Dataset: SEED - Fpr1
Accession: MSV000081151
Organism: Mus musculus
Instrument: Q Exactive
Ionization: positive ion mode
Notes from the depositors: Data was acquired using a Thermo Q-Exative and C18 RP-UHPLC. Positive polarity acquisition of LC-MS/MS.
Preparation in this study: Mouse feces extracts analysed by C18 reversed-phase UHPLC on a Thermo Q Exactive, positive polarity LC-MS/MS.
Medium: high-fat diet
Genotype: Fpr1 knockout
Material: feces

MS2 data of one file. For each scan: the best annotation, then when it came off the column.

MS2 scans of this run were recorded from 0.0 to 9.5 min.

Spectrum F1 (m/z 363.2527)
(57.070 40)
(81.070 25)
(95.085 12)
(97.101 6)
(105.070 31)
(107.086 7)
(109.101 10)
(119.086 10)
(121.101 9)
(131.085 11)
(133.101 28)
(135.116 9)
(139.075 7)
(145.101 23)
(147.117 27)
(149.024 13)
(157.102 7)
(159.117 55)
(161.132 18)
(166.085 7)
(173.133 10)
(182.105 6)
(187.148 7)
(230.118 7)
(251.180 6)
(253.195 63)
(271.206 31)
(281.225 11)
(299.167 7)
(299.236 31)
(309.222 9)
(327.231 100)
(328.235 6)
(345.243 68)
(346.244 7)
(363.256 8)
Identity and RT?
Composition C22H35O4+; not identified further. Class: Steroids and steroid derivatives. RT 252 s.
Assigned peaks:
363.256: C22H35O4+ (precursor)
345.243: C22H33O3+ (H2O lost)
327.231: C22H31O2+ (2 H2O lost)
309.222: C22H29O+ (3 H2O lost)
299.236: C21H31O+ (CH2O2 + H2O lost)
281.225: C21H29+ (CH6O4 lost)
271.206: C19H27O+ (C3H8O3 lost)
253.195: C19H25+
251.180: C19H23+
187.148: C14H19+
173.133: C13H17+
161.132: C12H17+
159.117: C12H15+
157.102: C12H13+
149.024: C8H5O3+
147.117: C11H15+
145.101: C11H13+
139.075: C8H11O2+
135.116: C10H15+
133.101: C10H13+
131.085: C10H11+
121.101: C9H13+
119.086: C9H11+
109.101: C8H13+
107.086: C8H11+
105.070: C8H9+
97.101: C7H13+
95.085: C7H11+
81.070: C6H9+
57.070: C4H9+

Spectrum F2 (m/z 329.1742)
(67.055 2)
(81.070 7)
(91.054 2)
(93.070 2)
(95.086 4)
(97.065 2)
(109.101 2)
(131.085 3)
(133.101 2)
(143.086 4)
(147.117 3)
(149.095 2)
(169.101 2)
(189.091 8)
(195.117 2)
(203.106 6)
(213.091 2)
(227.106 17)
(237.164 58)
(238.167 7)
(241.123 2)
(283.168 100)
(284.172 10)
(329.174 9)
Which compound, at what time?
Composition C20H25O4+; not identified further. RT 266 s.
Assigned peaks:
329.174: C20H25O4+ (precursor)
283.168: C19H23O2+ (CH2O2 lost)
237.164: C18H21+ (C2H4O4 lost)
227.106: C15H15O2+
203.106: C13H15O2+
189.091: C12H13O2+
81.070: C6H9+

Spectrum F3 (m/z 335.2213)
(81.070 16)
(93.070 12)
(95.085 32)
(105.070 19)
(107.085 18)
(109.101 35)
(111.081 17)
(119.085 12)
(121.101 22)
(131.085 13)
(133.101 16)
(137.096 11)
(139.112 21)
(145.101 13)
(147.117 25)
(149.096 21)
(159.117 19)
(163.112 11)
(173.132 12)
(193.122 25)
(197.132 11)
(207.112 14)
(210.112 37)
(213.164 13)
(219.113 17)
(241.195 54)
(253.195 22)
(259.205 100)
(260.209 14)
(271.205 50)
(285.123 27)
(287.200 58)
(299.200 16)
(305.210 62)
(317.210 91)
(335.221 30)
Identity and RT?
Composition C20H31O4+; not identified further. RT 225 s.
Assigned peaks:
335.221: C20H31O4+ (precursor)
317.210: C20H29O3+ (H2O lost)
305.210: C19H29O3+ (CH2O lost)
299.200: C20H27O2+ (2 H2O lost)
287.200: C19H27O2+ (CH4O2 lost)
271.205: C19H27O+ (CH2O2 + H2O lost)
259.205: C18H27O+ (C2H4O3 lost)
253.195: C19H25+ (CH6O4 lost)
241.195: C18H25+ (C2H6O4 lost)
213.164: C16H21+
193.122: C12H17O2+
173.132: C13H17+
163.112: C11H15O+
159.117: C12H15+
149.096: C10H13O+
147.117: C11H15+
145.101: C11H13+
139.112: C9H15O+
137.096: C9H13O+
133.101: C10H13+
131.085: C10H11+
121.101: C9H13+
119.085: C9H11+
111.081: C7H11O+
109.101: C8H13+
107.085: C8H11+
105.070: C8H9+
95.085: C7H11+
93.070: C7H9+
81.070: C6H9+

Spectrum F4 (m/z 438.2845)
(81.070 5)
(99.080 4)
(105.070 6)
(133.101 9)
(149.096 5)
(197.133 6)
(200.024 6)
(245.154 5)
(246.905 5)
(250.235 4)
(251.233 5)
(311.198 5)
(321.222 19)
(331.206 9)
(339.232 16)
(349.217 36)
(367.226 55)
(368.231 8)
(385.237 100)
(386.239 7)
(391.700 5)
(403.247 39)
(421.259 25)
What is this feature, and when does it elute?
C24H40NO6+; most likely C24H36O6 as [M+NH4]+. No structure assigned. Class: Steroids and steroid derivatives. RT 253 s.
Assigned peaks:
421.259: C24H37O6+ (NH3 lost)
403.247: C24H35O5+ (H2O + NH3 lost)
385.237: C24H33O4+ (2 H2O + NH3 lost)
367.226: C24H31O3+ (H9NO3 lost)
349.217: C24H29O2+ (H11NO4 lost)
339.232: C23H31O2+ (CH9NO4 lost)
321.222: C23H29O+
245.154: C16H21O2+
197.133: C15H17+
149.096: C10H13O+
133.101: C10H13+
105.070: C8H9+
99.080: C6H11O+
81.070: C6H9+

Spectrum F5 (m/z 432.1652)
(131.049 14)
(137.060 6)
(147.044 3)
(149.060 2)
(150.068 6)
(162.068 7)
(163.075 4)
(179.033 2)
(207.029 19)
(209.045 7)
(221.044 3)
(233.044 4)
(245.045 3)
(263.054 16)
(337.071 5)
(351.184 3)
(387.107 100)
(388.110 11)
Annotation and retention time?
C22H26NO8+; most likely C22H22O8 as [M+NH4]+. No structure assigned. Class: Coumarinolignans. RT 232 s.
Chance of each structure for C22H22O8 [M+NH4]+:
CCOc1ccc(C2Oc3c(c(OC)cc4ccc(=O)oc34)OC2CO)cc1OC: 29%
CCOc1ccc(C2Oc3c(OC)cc4ccc(=O)oc4c3OC2CO)cc1OC (in silico): 9%
other: 62%
Assigned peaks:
387.107: C20H19O8+ (C2H7N lost)
337.071: C19H13O6+ (C3H13NO2 lost)
263.054: C13H11O6+
233.044: C12H9O5+
209.045: C10H9O5+
207.029: C10H7O5+
163.075: C10H11O2+
137.060: C8H9O2+
131.049: C9H7O+

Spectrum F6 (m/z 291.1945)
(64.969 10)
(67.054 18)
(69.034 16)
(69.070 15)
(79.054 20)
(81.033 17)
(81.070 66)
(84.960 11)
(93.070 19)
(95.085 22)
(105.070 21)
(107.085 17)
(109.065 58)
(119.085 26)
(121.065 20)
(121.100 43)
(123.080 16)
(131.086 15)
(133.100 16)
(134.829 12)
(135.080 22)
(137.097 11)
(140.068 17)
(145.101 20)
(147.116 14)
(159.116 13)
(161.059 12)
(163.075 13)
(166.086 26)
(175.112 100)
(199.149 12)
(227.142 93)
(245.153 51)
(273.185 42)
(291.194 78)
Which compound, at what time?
Composition C18H27O3+; not identified further. RT 210 s.
Assigned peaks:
291.194: C18H27O3+ (precursor)
273.185: C18H25O2+ (H2O lost)
245.153: C16H21O2+ (C2H6O lost)
227.142: C16H19O+ (C2H8O2 lost)
199.149: C15H19+ (C3H8O3 lost)
175.112: C12H15O+
163.075: C10H11O2+
161.059: C10H9O2+
159.116: C12H15+
147.116: C11H15+
145.101: C11H13+
135.080: C9H11O+
133.100: C10H13+
131.086: C10H11+
123.080: C8H11O+
121.100: C9H13+
121.065: C8H9O+
119.085: C9H11+
109.065: C7H9O+
107.085: C8H11+
105.070: C8H9+
95.085: C7H11+
93.070: C7H9+
81.070: C6H9+
81.033: C5H5O+
79.054: C6H7+
69.070: C5H9+
69.034: C4H5O+
67.054: C5H7+

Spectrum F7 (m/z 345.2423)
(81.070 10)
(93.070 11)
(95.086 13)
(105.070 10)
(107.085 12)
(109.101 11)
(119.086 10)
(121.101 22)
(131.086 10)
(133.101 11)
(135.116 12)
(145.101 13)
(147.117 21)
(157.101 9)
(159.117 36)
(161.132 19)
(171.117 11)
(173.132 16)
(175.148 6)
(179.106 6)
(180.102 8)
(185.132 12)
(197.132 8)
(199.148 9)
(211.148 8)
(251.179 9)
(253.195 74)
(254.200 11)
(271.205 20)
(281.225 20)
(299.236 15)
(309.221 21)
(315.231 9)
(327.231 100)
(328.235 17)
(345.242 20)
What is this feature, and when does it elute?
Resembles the [M+H-2H2O]+ spectrum of Muricholic acid (CC(CCC(=O)O)C1CCC2C3C(O)C(O)C4CC(O)CCC4(C)C3CCC12C, m/z 373.2737); the precursor differs by -C2H4. Ion formula C22H33O3+. Treat the relationship as a lead only. RT 247 s.
Assigned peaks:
345.242: C22H33O3+ (precursor)
327.231: C22H31O2+ (H2O lost)
309.221: C22H29O+ (2 H2O lost)
199.148: C15H19+
185.132: C14H17+
179.106: C11H15O2+
175.148: C13H19+
173.132: C13H17+
171.117: C13H15+
161.132: C12H17+
159.117: C12H15+
157.101: C12H13+
147.117: C11H15+
145.101: C11H13+
135.116: C10H15+
133.101: C10H13+
131.086: C10H11+
121.101: C9H13+
119.086: C9H11+
109.101: C8H13+
107.085: C8H11+
105.070: C8H9+
95.086: C7H11+
93.070: C7H9+
81.070: C6H9+

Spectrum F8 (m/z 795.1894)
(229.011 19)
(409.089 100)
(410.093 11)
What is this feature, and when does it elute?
Composition C40H36NaO16+; not identified further. Class: Coumarinolignans. RT 237 s.
Assigned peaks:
409.089: C20H18NaO8+
229.011: C10H6NaO5+

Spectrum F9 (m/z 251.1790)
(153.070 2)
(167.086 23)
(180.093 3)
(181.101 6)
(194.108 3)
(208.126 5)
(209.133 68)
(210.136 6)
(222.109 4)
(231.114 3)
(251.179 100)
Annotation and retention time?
Composition C19H23+; not identified further. RT 248 s.
Assigned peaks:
251.179: C19H23+ (precursor)
209.133: C16H17+ (C3H6 lost)
181.101: C14H13+ (C5H10 lost)
167.086: C13H11+ (C6H12 lost)

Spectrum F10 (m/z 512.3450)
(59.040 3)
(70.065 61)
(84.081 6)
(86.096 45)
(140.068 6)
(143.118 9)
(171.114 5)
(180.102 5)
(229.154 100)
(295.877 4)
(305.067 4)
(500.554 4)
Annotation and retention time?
C25H46N5O6+; most likely C25H45N5O6 as [M+H]+. No structure assigned. RT 222 s.
Assigned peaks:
229.154: C11H21N2O3+
180.102: C10H14NO2+
171.114: C8H15N2O2+
143.118: C7H15N2O+
86.096: C5H12N+
84.081: C5H10N+
70.065: C4H8N+

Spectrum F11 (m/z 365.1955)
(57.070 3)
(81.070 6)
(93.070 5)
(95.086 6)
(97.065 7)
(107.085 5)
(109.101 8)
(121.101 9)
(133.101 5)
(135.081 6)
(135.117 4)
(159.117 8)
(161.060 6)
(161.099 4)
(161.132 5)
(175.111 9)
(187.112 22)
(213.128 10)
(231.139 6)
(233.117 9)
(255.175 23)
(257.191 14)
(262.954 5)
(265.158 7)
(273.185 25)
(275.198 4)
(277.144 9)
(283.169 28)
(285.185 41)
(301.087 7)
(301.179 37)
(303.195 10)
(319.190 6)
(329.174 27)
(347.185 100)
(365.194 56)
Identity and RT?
C20H29O6+; most likely C20H28O6 as [M+H]+. No structure assigned. RT 260 s.
Chance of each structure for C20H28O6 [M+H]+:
CC(C)C1C(O)C(=O)C2=C(O)C3=C(C(=O)O)C(O)CCC3(C)CCC21C: 45%
other: 55%
Assigned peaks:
365.194: C20H29O6+ (precursor)
347.185: C20H27O5+ (H2O lost)
329.174: C20H25O4+ (2 H2O lost)
319.190: C19H27O4+ (CH2O2 lost)
303.195: C19H27O3+ (CH2O3 lost)
301.179: C19H25O3+ (CH2O2 + H2O lost)
285.185: C19H25O2+ (CH4O4 lost)
283.169: C19H23O2+ (CH6O4 lost)
277.144: C16H21O4+ (C4H8O2 lost)
273.185: C18H25O2+ (C2H4O4 lost)
265.158: C19H21O+
257.191: C18H25O+
255.175: C18H23O+
233.117: C14H17O3+
213.128: C15H17O+
187.112: C13H15O+
175.111: C12H15O+
161.132: C12H17+
161.060: C10H9O2+
159.117: C12H15+
135.117: C10H15+
135.081: C9H11O+
133.101: C10H13+
121.101: C9H13+
109.101: C8H13+
107.085: C8H11+
97.065: C6H9O+
95.086: C7H11+
93.070: C7H9+
81.070: C6H9+

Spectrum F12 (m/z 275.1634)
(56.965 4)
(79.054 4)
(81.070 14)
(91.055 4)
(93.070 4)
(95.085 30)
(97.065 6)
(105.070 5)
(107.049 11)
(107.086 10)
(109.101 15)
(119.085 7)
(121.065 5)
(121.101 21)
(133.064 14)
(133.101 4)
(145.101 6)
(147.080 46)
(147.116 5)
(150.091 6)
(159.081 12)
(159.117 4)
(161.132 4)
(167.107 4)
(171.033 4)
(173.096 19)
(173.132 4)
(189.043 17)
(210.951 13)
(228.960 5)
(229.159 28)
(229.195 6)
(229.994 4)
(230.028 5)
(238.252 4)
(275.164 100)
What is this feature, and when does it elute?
Composition C17H23O3+; not identified further. RT 223 s.
Assigned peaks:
275.164: C17H23O3+ (precursor)
229.159: C16H21O+ (CH2O2 lost)
173.132: C13H17+
173.096: C12H13O+
167.107: C10H15O2+
161.132: C12H17+
159.117: C12H15+
159.081: C11H11O+
147.116: C11H15+
147.080: C10H11O+
145.101: C11H13+
133.101: C10H13+
133.064: C9H9O+
121.101: C9H13+
121.065: C8H9O+
119.085: C9H11+
109.101: C8H13+
107.086: C8H11+
107.049: C7H7O+
105.070: C8H9+
97.065: C6H9O+
95.085: C7H11+
93.070: C7H9+
91.055: C7H7+
81.070: C6H9+
79.054: C6H7+

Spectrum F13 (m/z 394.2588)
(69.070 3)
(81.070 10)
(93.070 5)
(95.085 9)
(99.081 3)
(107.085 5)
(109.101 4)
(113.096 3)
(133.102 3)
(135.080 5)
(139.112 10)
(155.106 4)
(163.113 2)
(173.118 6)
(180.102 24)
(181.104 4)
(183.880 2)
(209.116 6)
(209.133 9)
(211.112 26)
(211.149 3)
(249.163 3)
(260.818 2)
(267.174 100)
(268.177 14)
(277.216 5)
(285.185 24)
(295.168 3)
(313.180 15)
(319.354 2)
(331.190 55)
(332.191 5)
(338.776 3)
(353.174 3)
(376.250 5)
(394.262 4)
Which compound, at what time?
Composition C22H36NO5+; not identified further. RT 241 s.
Assigned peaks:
394.262: C22H36NO5+ (precursor)
331.190: C20H27O4+ (C2H9NO lost)
313.180: C20H25O3+ (C2H11NO2 lost)
285.185: C19H25O2+
277.216: C18H29O2+
267.174: C19H23O+
211.112: C15H15O+
209.133: C16H17+
180.102: C10H14NO2+
173.118: C9H17O3+
155.106: C9H15O2+
139.112: C9H15O+
135.080: C9H11O+
109.101: C8H13+
107.085: C8H11+
95.085: C7H11+
93.070: C7H9+
81.070: C6H9+

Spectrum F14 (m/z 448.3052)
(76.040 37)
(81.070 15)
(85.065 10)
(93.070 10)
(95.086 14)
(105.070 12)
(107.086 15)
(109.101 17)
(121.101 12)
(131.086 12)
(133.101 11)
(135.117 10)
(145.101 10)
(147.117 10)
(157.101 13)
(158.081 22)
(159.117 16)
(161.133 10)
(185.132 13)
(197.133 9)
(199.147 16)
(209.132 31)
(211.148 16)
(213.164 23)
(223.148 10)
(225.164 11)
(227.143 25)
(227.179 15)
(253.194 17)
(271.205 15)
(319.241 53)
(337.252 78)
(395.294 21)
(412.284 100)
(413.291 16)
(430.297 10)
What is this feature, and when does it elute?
Composition C26H42NO5+; not identified further. Class: Steroids and steroid derivatives. RT 243 s.
Assigned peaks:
430.297: C26H40NO4+ (H2O lost)
413.291: C26H39NO3+•
412.284: C26H38NO3+ (2 H2O lost)
337.252: C24H33O+
319.241: C24H31+
271.205: C19H27O+
253.194: C19H25+
227.179: C17H23+
227.143: C16H19O+
225.164: C17H21+
223.148: C17H19+
213.164: C16H21+
211.148: C16H19+
209.132: C16H17+
199.147: C15H19+
197.133: C15H17+
185.132: C14H17+
161.133: C12H17+
159.117: C12H15+
158.081: C7H12NO3+
157.101: C12H13+
147.117: C11H15+
145.101: C11H13+
135.117: C10H15+
133.101: C10H13+
131.086: C10H11+
121.101: C9H13+
109.101: C8H13+
107.086: C8H11+
105.070: C8H9+
95.086: C7H11+
93.070: C7H9+
85.065: C5H9O+
81.070: C6H9+
76.040: C2H6NO2+

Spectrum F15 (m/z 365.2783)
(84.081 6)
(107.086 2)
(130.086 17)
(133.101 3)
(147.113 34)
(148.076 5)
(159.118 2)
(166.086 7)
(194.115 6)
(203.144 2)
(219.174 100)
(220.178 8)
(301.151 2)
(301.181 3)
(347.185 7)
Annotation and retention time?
C21H37N2O3+; most likely C21H36N2O3 as [M+H]+. No structure assigned. Class: Carboxylic acids and derivatives. RT 220 s.
Chance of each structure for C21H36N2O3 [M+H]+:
CC(C)(C)c1cc(CNCCCCC(N)C(=O)O)cc(C(C)(C)C)c1O (in silico): 20%
other: 80%
Assigned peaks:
219.174: C15H23O+
166.086: C9H12NO2+
148.076: C9H10NO+
147.113: C6H15N2O2+
130.086: C6H12NO2+
84.081: C5H10N+

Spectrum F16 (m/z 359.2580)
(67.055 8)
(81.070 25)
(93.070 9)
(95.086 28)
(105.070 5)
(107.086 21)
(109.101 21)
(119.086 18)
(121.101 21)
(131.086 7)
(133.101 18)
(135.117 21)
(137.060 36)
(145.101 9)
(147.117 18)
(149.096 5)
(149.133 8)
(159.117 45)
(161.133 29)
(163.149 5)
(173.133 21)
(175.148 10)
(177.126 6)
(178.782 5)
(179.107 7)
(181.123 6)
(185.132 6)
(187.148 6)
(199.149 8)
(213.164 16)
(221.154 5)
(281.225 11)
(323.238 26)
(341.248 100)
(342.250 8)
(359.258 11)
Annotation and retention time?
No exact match. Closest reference: ChenoDeoxyCholic acid, CC(CCC(=O)O)C1CCC2C3C(O)CC4CC(O)CCC4(C)C3CCC12C ([M+H-H2O]+ 375.2894), shifted by -16.0313 (-CH4). That gives C23H35O3+. Treat the relationship as a lead only. RT 249 s.
Assigned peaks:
359.258: C23H35O3+ (precursor)
341.248: C23H33O2+ (H2O lost)
323.238: C23H31O+ (2 H2O lost)
221.154: C14H21O2+
213.164: C16H21+
199.149: C15H19+
187.148: C14H19+
185.132: C14H17+
181.123: C11H17O2+
179.107: C11H15O2+
175.148: C13H19+
173.133: C13H17+
163.149: C12H19+
161.133: C12H17+
159.117: C12H15+
149.133: C11H17+
147.117: C11H15+
145.101: C11H13+
135.117: C10H15+
133.101: C10H13+
131.086: C10H11+
121.101: C9H13+
119.086: C9H11+
109.101: C8H13+
107.086: C8H11+
105.070: C8H9+
95.086: C7H11+
93.070: C7H9+
81.070: C6H9+
67.055: C5H7+

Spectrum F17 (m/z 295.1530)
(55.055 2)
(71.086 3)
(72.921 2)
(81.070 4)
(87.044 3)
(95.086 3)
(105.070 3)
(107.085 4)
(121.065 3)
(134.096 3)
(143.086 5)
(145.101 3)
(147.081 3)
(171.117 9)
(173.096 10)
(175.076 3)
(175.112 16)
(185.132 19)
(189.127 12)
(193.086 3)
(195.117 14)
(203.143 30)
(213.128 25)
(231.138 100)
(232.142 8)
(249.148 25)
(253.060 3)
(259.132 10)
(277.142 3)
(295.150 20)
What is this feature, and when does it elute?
Level 4: C16H22O5 | [M+H]+. RT 213 s.
Assigned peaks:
295.150: C16H23O5+ (precursor)
259.132: C16H19O3+ (2 H2O lost)
249.148: C15H21O3+ (CH2O2 lost)
231.138: C15H19O2+ (CH2O2 + H2O lost)
213.128: C15H17O+ (CH6O4 lost)
203.143: C14H19O+ (C2H4O4 lost)
195.117: C15H15+
189.127: C13H17O+
185.132: C14H17+
175.112: C12H15O+
173.096: C12H13O+
171.117: C13H15+
143.086: C11H11+
